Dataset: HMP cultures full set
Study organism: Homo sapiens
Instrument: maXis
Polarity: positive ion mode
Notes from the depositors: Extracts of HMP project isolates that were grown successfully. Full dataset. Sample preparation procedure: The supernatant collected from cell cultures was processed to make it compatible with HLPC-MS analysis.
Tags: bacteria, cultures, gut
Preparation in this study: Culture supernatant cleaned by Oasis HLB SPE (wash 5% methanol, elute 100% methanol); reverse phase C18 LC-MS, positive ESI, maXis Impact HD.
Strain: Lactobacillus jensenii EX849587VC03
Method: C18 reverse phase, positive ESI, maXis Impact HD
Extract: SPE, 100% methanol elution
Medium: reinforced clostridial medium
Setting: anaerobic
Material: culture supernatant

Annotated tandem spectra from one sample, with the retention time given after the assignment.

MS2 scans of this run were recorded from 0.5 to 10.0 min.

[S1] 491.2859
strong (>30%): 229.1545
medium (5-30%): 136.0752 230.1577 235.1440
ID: Ion formula C25H39N4O6+; adduct and structure open. Likely class: Carboxylic acids and derivatives. Observed at 2.5 min.
Fragment ions: 235.1440: C13H19N2O2+; 229.1545: C11H21N2O3+; 136.0752: C8H10NO+

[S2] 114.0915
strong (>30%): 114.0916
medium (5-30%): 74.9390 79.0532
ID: Ion formula C6H12NO+; adduct and structure open. Observed at 8.8 min.
Fragment ions: 114.0916: precursor; 79.0532: C6H7+ loss of H2O + NH3

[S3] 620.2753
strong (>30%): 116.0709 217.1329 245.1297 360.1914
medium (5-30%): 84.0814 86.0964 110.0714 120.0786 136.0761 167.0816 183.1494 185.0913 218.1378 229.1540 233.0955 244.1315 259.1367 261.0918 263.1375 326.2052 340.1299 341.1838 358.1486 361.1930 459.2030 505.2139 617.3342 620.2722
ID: Likely formula C29H41N5O8S ([M+H]+, ion C29H42N5O8S+). Observed at 2.6 min.
Structure candidates for C29H41N5O8S [M+H]+, most likely first: CSCCC(NC(=O)C(N)CCC(=O)O)C(=O)N1CCCC1C(=O)NC(Cc1ccccc1)C(=O)N1CCCC1C(=O)O (in silico), p=0.23; none of these, p=0.77
Fragment ions: 620.2722: precursor; 326.2052: C16H28N3O4+; 263.1375: C14H19N2O3+; 259.1367: C13H23O3S+; 244.1315: C15H18NO2+; 229.1540: C11H21N2O3+; 217.1329: C13H17N2O+; 185.0913: C8H13N2O3+; 183.1494: C10H19N2O+; 167.0816: C8H11N2O2+; 136.0761: C8H10NO+; 116.0709: C5H10NO2+; 110.0714: C5H8N3+; 86.0964: C5H12N+; 84.0814: C5H10N+

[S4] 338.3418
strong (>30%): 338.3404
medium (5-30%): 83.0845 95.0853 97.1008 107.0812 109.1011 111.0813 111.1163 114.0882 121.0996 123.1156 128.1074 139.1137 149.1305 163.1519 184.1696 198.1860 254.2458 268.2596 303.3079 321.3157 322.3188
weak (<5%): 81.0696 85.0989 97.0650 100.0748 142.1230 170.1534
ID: Likely formula C22H43NO ([M+H]+, ion C22H44NO+). Likely class: Fatty Acyls. Observed at 7.8 min.
Fragment ions: 338.3404: precursor; 321.3157: C22H41O+ loss of NH3; 254.2458: C16H32NO+ loss of C6H12; 198.1860: C12H24NO+; 184.1696: C11H22NO+; 170.1534: C10H20NO+; 142.1230: C8H16NO+; 128.1074: C7H14NO+; 123.1156: C9H15+; 111.1163: C8H15+; 111.0813: C7H11O+; 109.1011: C8H13+; 100.0748: C5H10NO+; 97.1008: C7H13+; 97.0650: C6H9O+; 95.0853: C7H11+; 83.0845: C6H11+; 81.0696: C6H9+

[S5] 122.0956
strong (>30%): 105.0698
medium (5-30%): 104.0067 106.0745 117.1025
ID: Ion formula C8H12N+; adduct and structure open. Observed at 3.7 min.
Fragment ions: 105.0698: C8H9+ loss of NH3

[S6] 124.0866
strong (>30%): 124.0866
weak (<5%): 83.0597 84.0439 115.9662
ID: Ion formula C6H10N3+; adduct and structure open. Observed at 8.9 min.
Fragment ions: 124.0866: precursor; 83.0597: C4H7N2+ loss of C2H3N

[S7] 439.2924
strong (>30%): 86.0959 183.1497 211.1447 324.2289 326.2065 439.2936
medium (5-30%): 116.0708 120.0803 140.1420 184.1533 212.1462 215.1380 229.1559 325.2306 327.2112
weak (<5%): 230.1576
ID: Likely formula C22H38N4O5 ([M+H]+, ion C22H39N4O5+). Likely class: Polypeptides. Observed at 2.6 min.
Structure candidates for C22H38N4O5 [M+H]+, most likely first: CC(C)CC(N)C(=O)N1CCCC1C(=O)NC(CC(C)C)C(=O)N1CCCC1C(=O)O (in silico), p=0.07; CCC(C)C(N)C(=O)N1CCCC1C(=O)NC(CC(C)C)C(=O)N1CCCC1C(=O)O (in silico), p=0.04; CCC(C)C(NC(=O)C1CCCN1C(=O)C(N)CC(C)C)C(=O)N1CCCC1C(=O)O (in silico), p=0.03; none of these, p=0.86
Fragment ions: 439.2936: precursor; 326.2065: C16H28N3O4+; 229.1559: C14H19N3+•; 215.1380: C10H19N2O3+; 211.1447: C11H19N2O2+; 183.1497: C10H19N2O+; 140.1420: C9H18N+; 120.0803: C8H10N+; 116.0708: C5H10NO2+; 86.0959: C5H12N+

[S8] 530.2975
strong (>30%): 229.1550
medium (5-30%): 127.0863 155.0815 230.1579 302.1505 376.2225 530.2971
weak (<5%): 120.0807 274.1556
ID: Likely formula C27H39N5O6 ([M+H]+, ion C27H40N5O6+). Likely class: Polypeptides. Observed at 2.7 min.
Structure candidates for C27H39N5O6 [M+H]+, most likely first: CCC(C)C(NC(=O)C1CCCN1C(=O)C(Cc1ccccc1)NC(=O)C1CCCN1C(=O)CN)C(=O)O, p=0.49; CC(C)CC(NC(=O)C1CCCN1C(=O)C(Cc1ccccc1)NC(=O)C1CCCN1C(=O)CN)C(=O)O, p=0.21; none of these, p=0.30
Fragment ions: 530.2971: precursor; 376.2225: C20H30N3O4+; 229.1550: C11H21N2O3+; 155.0815: C7H11N2O2+; 127.0863: C6H11N2O+; 120.0807: C8H10N+
